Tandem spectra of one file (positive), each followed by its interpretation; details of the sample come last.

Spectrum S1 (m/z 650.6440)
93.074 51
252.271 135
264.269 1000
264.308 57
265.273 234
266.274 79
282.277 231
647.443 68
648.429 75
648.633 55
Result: Fragments are those of a ceramide. Mass fits Cer 18:1;O2/24:0, C42H83NO3, as [M+H]+. It comes off at 12.8 min.
Assigned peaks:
- m/z 252.271 C17H34N+
- m/z 264.269 C18H34N+
- m/z 282.277 C18H36NO+

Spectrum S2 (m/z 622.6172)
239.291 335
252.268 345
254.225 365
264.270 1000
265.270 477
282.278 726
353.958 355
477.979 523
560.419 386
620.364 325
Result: Head-group and chain ions give ceramide: Cer 18:1;O2/22:0, C40H79NO3, [M+H]+. Double-bond positions are not determined. It comes off at 12.5 min.
Assigned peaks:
- m/z 252.268 C17H34N+
- m/z 264.270 C18H34N+
- m/z 282.278 C18H36NO+

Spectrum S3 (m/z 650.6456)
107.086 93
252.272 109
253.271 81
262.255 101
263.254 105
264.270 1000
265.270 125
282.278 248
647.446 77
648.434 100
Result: Fragments are those of a ceramide. Mass fits Cer 18:1;O2/24:0, C42H83NO3, as [M+H]+. It comes off at 11.0 min.
Assigned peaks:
- m/z 107.086 C8H11+
- m/z 262.255 C18H32N+
- m/z 264.270 C18H34N+
- m/z 282.278 C18H36NO+

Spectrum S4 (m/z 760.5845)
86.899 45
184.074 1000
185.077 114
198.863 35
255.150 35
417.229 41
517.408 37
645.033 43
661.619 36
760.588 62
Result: PC 34:1, C42H82NO8P, [M+H]+; phosphatidylcholine by its class-specific fragments. It comes off at 10.1 min.
Assigned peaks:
- m/z 184.074 C5H15NO4P+
- m/z 760.588 C42H83NO8P+ (precursor)

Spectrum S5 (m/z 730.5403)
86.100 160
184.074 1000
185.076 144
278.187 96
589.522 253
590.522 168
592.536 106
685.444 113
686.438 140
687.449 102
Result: Composition C40H77NO8P+; not identified further. Likely class: Glycerophospholipids. It comes off at 9.5 min.
Assigned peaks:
- m/z 184.074 C5H15NO4P+
- m/z 278.187 C13H29NO3P+
- m/z 589.522 C38H69O4+ (C2H8NO4P lost)
- m/z 590.522 C34H73NO4P+ (C6H4O4 lost)

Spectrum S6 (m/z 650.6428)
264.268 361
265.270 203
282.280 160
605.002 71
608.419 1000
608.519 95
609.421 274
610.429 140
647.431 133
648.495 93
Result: [M+H]+ of Cer 18:1;O2/24:0, C42H83NO3 (rule-based lipid annotation). Double-bond positions are not determined. It comes off at 11.7 min.
Assigned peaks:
- m/z 264.268 C18H34N+
- m/z 282.280 C18H36NO+

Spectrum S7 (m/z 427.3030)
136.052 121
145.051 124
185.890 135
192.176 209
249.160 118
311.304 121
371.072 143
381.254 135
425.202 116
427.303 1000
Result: No confident match or formula. It comes off at 12.2 min.

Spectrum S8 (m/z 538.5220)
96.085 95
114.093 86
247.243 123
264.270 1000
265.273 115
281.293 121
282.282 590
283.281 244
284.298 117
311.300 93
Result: Lipid: Cer 18:1;O2/16:0 (C34H67NO3, [M+H]+). It comes off at 11.6 min.
Assigned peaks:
- m/z 247.243 C18H31+
- m/z 264.270 C18H34N+
- m/z 282.282 C18H36NO+

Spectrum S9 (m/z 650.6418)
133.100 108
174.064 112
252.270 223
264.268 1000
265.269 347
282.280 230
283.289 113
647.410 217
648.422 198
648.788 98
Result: Lipid: Cer 18:1;O2/24:0 (C42H83NO3, [M+H]+). It comes off at 12.3 min.
Assigned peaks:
- m/z 252.270 C17H34N+
- m/z 264.268 C18H34N+
- m/z 282.280 C18H36NO+

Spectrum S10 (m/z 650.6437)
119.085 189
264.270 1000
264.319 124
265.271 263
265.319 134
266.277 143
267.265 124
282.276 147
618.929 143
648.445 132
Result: Fragments are those of a ceramide. Mass fits Cer 18:1;O2/24:0, C42H83NO3, as [M+H]+. It comes off at 12.1 min.
Assigned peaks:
- m/z 119.085 C9H11+
- m/z 264.270 C18H34N+

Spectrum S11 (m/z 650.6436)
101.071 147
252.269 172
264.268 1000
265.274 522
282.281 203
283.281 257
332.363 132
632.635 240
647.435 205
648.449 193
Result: Lipid: Cer 18:1;O2/24:0 (C42H83NO3, [M+H]+). Double-bond positions are not determined. It comes off at 12.6 min.
Assigned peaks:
- m/z 252.269 C17H34N+
- m/z 264.268 C18H34N+
- m/z 282.281 C18H36NO+
- m/z 632.635 C42H82NO2+ (H2O lost)

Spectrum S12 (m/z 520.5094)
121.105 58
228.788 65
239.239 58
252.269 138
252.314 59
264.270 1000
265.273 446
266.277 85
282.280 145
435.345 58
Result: Level 3: Cer 18:1;O2/16:0 | C34H67NO3 | [M+H-H2O]+. It comes off at 12.6 min.
Assigned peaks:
- m/z 239.239 C16H31O+
- m/z 252.269 C17H34N+
- m/z 264.270 C18H34N+
- m/z 282.280 C18H36NO+

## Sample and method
Species named by the depositors: Homo sapiens
Mass spectrometer: maXis
Preparation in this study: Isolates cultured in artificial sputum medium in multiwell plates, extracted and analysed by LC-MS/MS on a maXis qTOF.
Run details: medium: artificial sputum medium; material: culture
Project: CF Strains ASM Media
Keywords: Cystic Fibrosis, isolates, pathogen
MassIVE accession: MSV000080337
